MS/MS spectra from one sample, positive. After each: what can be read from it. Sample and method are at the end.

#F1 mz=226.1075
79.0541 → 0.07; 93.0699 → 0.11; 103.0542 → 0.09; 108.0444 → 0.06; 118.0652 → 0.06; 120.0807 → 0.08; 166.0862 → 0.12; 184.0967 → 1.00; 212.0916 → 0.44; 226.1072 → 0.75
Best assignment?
Likely formula C11H15NO4 ([M+H]+, ion C11H16NO4+). Estimated probability 0.99. Retention 3.6 min.
Peaks:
- 79.0541: C6H7+ (loss of C5H9NO4)
- 93.0699: C7H9+ (loss of C4H7NO4)
- 103.0542: C8H7+ (loss of C3H9NO4)
- 108.0444: C6H6NO+ (loss of C5H10O3)
- 118.0652: C8H8N+ (loss of C3H8O4)
- 120.0807: C8H10N+ (loss of C3H6O4)
- 166.0862: C9H12NO2+ (loss of C2H4O2)
- 184.0967: C9H14NO3+ (loss of C2H2O)
- 212.0916: C10H14NO4+ (loss of CH2)
- 226.1072: precursor
Candidates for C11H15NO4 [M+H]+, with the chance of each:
- methyl 5-[(3S)-3,4-dihydroxybutyl]pyridine-2-carboxylate, COC(=O)c1ccc(CCC(O)CO)cn1 (in silico), p=0.21
- methyl 5-hydroxy-6-(4-hydroxybutyl)pyridine-2-carboxylate, COC(=O)c1ccc(O)c(CCCCO)n1, p=0.05
- not listed, p=0.74

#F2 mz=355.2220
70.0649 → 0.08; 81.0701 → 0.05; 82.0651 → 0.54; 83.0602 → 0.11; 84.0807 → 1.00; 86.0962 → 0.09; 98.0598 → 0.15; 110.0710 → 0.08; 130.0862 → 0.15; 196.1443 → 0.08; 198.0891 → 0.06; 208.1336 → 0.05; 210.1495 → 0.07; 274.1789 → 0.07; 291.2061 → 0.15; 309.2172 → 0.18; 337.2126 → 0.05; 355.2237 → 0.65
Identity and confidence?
Ion C18H31N2O5+; neutral C18H30N2O5, RDBE 5; structure open. Retention 4.0 min.
Peaks:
- 70.0649: C4H8N+
- 81.0701: C6H9+
- 82.0651: C5H8N+
- 83.0602: C4H7N2+
- 84.0807: C5H10N+
- 86.0962: C5H12N+
- 98.0598: C5H8NO+
- 130.0862: C6H12NO2+
- 208.1336: C12H18NO2+ (loss of C6H13NO3)
- 210.1495: C12H20NO2+ (loss of C6H11NO3)
- 274.1789: C17H24NO2+ (loss of CH7NO3)
- 291.2061: C17H27N2O2+ (loss of CH2O2 + H2O)
- 309.2172: C17H29N2O3+ (loss of CH2O2)
- 337.2126: C18H29N2O4+ (loss of H2O)
- 355.2237: precursor

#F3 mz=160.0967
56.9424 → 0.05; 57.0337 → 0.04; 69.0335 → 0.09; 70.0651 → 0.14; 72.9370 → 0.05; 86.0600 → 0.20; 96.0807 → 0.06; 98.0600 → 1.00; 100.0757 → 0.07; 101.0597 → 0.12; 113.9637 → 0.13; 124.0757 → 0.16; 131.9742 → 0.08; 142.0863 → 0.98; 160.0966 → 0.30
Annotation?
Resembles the [M+H]+ spectrum of N-methyldeoxynojirimycin (CN1CC(O)C(O)C(O)C1CO, m/z 178.1074); the precursor differs by -H2O. 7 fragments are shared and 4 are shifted. That gives C7H14NO3+. Treat the relationship as a lead only. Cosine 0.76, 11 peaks. Retention 1.1 min.
Peaks:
- 57.0337: C3H5O+ (loss of C4H9NO2)
- 69.0335: C4H5O+ (loss of C3H9NO2)
- 70.0651: C4H8N+ (loss of C3H6O3)
- 86.0600: C4H8NO+ (loss of C3H6O2)
- 96.0807: C6H10N+ (loss of CH2O2 + H2O)
- 98.0600: C5H8NO+ (loss of C2H6O2)
- 100.0757: C5H10NO+ (loss of C2H4O2)
- 124.0757: C7H10NO+ (loss of 2 H2O)
- 142.0863: C7H12NO2+ (loss of H2O)
- 160.0966: precursor

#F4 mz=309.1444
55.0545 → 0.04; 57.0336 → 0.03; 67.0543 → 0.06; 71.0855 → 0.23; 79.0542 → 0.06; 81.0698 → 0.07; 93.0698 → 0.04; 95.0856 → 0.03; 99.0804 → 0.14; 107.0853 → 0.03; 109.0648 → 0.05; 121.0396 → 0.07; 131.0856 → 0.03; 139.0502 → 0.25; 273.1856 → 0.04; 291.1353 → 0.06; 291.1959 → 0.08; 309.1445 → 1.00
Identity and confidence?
Likely formula C15H20N2O5 ([M+H]+, ion C15H21N2O5+). Estimated probability 0.94. Retention 4.4 min.
Peaks:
- 55.0545: C4H7+
- 57.0336: C3H5O+
- 67.0543: C5H7+
- 71.0855: C5H11+
- 79.0542: C6H7+
- 81.0698: C6H9+
- 93.0698: C7H9+
- 95.0856: C7H11+
- 99.0804: C6H11O+
- 107.0853: C8H11+
- 109.0648: C7H9O+
- 121.0396: C6H5N2O+ (loss of C9H16O4)
- 131.0856: C10H11+ (loss of C5H10N2O5)
- 139.0502: C6H7N2O2+ (loss of C9H14O3)
- 309.1445: precursor

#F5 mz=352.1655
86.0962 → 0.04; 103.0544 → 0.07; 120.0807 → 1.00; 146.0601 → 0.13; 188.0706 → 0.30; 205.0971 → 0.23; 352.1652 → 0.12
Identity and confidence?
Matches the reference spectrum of H-phe-trp-oh. Formula C20H21N3O3, ion [M+H]+, structure NC(Cc1ccccc1)C(=O)NC(Cc1c[nH]c2ccccc12)C(=O)O. Regioisomers cannot be ruled out by MS2. Belongs to Carboxylic acids and derivatives. Retention 4.2 min.
Peaks:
- 103.0544: C8H7+
- 120.0807: C8H10N+ phenylalanine immonium
- 146.0601: C9H8NO+
- 188.0706: C11H10NO2+ (loss of C9H12N2O)
- 205.0971: C11H13N2O2+ (loss of C9H9NO)
- 352.1652: precursor

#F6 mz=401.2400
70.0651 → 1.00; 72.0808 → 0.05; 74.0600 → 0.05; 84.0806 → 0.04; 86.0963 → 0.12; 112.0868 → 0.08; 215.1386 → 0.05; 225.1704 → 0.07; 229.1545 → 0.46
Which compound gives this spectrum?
Likely formula C18H32N4O6 ([M+H]+, ion C18H33N4O6+). Estimated probability 0.94. Retention 3.6 min.
Peaks:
- 70.0651: C4H8N+
- 72.0808: C4H10N+
- 74.0600: C3H8NO+
- 84.0806: C5H10N+
- 86.0963: C5H12N+
- 112.0868: C5H10N3+
- 215.1386: C10H19N2O3+ (loss of C8H14N2O3)
- 225.1704: C11H21N4O+ (loss of C7H12O5)
- 229.1545: C11H21N2O3+ (loss of C7H12N2O3)

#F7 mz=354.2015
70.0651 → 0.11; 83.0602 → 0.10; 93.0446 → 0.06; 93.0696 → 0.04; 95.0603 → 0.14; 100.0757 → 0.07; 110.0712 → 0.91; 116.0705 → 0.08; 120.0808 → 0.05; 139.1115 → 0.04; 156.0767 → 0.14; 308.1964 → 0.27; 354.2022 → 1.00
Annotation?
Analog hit: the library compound | CCCCCCCCC(=O)NC(Cc1c[nH]cn1)C(=O)O | [M+H]+ | delta +58.0055 | +C2H2O2. 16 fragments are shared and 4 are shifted. That gives C17H27N3O5 ([M+H]+). The formula is firmer than the structure. Retention 3.2 min.
Peaks:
- 70.0651: C4H8N+
- 83.0602: C4H7N2+
- 93.0446: C5H5N2+
- 95.0603: C5H7N2+
- 110.0712: C5H8N3+
- 116.0705: C5H10NO2+
- 120.0808: C8H10N+
- 156.0767: C6H10N3O2+ (loss of C11H18O3)
- 308.1964: C16H26N3O3+ (loss of CH2O2)
- 354.2022: precursor

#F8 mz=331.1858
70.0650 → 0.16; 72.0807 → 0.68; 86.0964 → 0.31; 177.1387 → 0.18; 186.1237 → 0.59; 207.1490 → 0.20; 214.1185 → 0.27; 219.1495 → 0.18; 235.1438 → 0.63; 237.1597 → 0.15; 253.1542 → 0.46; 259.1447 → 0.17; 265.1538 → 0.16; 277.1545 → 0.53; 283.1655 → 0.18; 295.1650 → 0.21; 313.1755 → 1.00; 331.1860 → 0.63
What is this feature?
Likely formula C15H26N2O6 ([M+H]+, ion C15H27N2O6+). Estimated probability 0.73. Retention 3.1 min.
Peaks:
- 70.0650: C4H8N+
- 72.0807: C4H10N+
- 86.0964: C5H12N+
- 177.1387: C11H17N2+ (loss of C4H10O6)
- 207.1490: C12H19N2O+ (loss of C3H8O5)
- 219.1495: C13H19N2O+ (loss of C2H8O5)
- 235.1438: C13H19N2O2+ (loss of C2H8O4)
- 237.1597: C13H21N2O2+ (loss of C2H6O4)
- 253.1542: C13H21N2O3+ (loss of C2H6O3)
- 259.1447: C15H19N2O2+ (loss of H8O4)
- 265.1538: C14H21N2O3+ (loss of CH6O3)
- 277.1545: C15H21N2O3+ (loss of 3 H2O)
- 283.1655: C14H23N2O4+ (loss of CH4O2)
- 295.1650: C15H23N2O4+ (loss of 2 H2O)
- 313.1755: C15H25N2O5+ (loss of H2O)
- 331.1860: precursor

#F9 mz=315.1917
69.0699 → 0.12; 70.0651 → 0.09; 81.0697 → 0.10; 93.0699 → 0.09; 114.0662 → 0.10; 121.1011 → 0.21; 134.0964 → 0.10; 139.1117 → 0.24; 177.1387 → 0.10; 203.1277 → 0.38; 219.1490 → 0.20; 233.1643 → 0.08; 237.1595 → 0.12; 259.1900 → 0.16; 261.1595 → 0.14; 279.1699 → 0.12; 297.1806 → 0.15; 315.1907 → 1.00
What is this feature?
Ion formula probably C15H27N2O5+. This ion alone may not settle the call. Estimated probability 0.81. Retention 3.3 min.
Peaks:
- 69.0699: C5H9+
- 70.0651: C4H8N+
- 81.0697: C6H9+
- 93.0699: C7H9+
- 121.1011: C9H13+ (loss of C6H14N2O5)
- 134.0964: C9H12N+ (loss of C6H15NO5)
- 139.1117: C9H15O+ (loss of C6H12N2O4)
- 177.1387: C11H17N2+ (loss of C4H10O5)
- 203.1277: C10H19O4+ (loss of C5H8N2O)
- 219.1490: C13H19N2O+ (loss of C2H8O4)
- 233.1643: C14H21N2O+ (loss of CH6O4)
- 237.1595: C13H21N2O2+ (loss of C2H6O3)
- 259.1900: C14H27O4+ (loss of CN2O)
- 261.1595: C15H21N2O2+ (loss of 3 H2O)
- 279.1699: C15H23N2O3+ (loss of 2 H2O)
- 297.1806: C15H25N2O4+ (loss of H2O)
- 315.1907: precursor

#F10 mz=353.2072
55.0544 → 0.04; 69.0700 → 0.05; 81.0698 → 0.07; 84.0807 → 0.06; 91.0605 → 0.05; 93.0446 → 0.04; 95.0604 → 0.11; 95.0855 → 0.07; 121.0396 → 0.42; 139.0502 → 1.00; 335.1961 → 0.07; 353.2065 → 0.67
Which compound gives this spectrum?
Ion formula probably C18H29N2O5+. Estimated probability 0.64. Retention 4.4 min.
Peaks:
- 55.0544: C4H7+
- 69.0700: C5H9+
- 81.0698: C6H9+
- 84.0807: C5H10N+
- 93.0446: C5H5N2+
- 95.0604: C5H7N2+
- 95.0855: C7H11+
- 121.0396: C6H5N2O+
- 139.0502: C6H7N2O2+
- 335.1961: C18H27N2O4+ (loss of H2O)
- 353.2065: precursor

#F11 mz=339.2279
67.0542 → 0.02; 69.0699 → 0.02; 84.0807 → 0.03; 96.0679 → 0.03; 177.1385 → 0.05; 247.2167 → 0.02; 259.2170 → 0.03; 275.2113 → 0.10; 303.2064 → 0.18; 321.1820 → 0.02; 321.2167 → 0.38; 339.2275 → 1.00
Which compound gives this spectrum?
Composition C18H31N2O4+; not identified further. Estimated probability 0.98. Retention 4.3 min.
Peaks:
- 67.0542: C5H7+
- 69.0699: C5H9+
- 84.0807: C5H10N+
- 177.1385: C11H17N2+ (loss of C7H14O4)
- 247.2167: C16H27N2+ (loss of C2H4O4)
- 259.2170: C17H27N2+ (loss of CH4O4)
- 275.2113: C17H27N2O+ (loss of CH2O2 + H2O)
- 303.2064: C18H27N2O2+ (loss of 2 H2O)
- 321.2167: C18H29N2O3+ (loss of H2O)
- 339.2275: precursor

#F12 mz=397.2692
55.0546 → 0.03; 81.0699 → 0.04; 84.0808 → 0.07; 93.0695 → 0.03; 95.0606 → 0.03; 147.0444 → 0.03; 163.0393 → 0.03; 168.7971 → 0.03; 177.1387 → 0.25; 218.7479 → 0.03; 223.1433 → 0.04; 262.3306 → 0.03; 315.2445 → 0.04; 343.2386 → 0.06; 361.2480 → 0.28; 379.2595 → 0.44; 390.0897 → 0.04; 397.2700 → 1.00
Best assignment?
Composition C21H37N2O5+; not identified further. May be an in-source fragment. Estimated probability 0.93. Retention 4.5 min.
Peaks:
- 55.0546: C4H7+
- 81.0699: C6H9+
- 84.0808: C5H10N+
- 93.0695: C7H9+
- 95.0606: C5H7N2+
- 147.0444: C9H7O2+
- 163.0393: C9H7O3+
- 177.1387: C11H17N2+
- 223.1433: C12H19N2O2+ (loss of C9H18O3)
- 343.2386: C21H31N2O2+ (loss of 3 H2O)
- 361.2480: C21H33N2O3+ (loss of 2 H2O)
- 379.2595: C21H35N2O4+ (loss of H2O)
- 397.2700: precursor

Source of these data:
Organism: Mus musculus
Instrument: Q Exactive
Study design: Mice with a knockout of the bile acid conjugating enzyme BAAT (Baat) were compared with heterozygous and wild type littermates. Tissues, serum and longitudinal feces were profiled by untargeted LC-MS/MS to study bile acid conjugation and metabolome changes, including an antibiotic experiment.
Genotype: wild type
Material: feces
Extract: 70% methanol
Title: BAAT knockout mouse metabolome
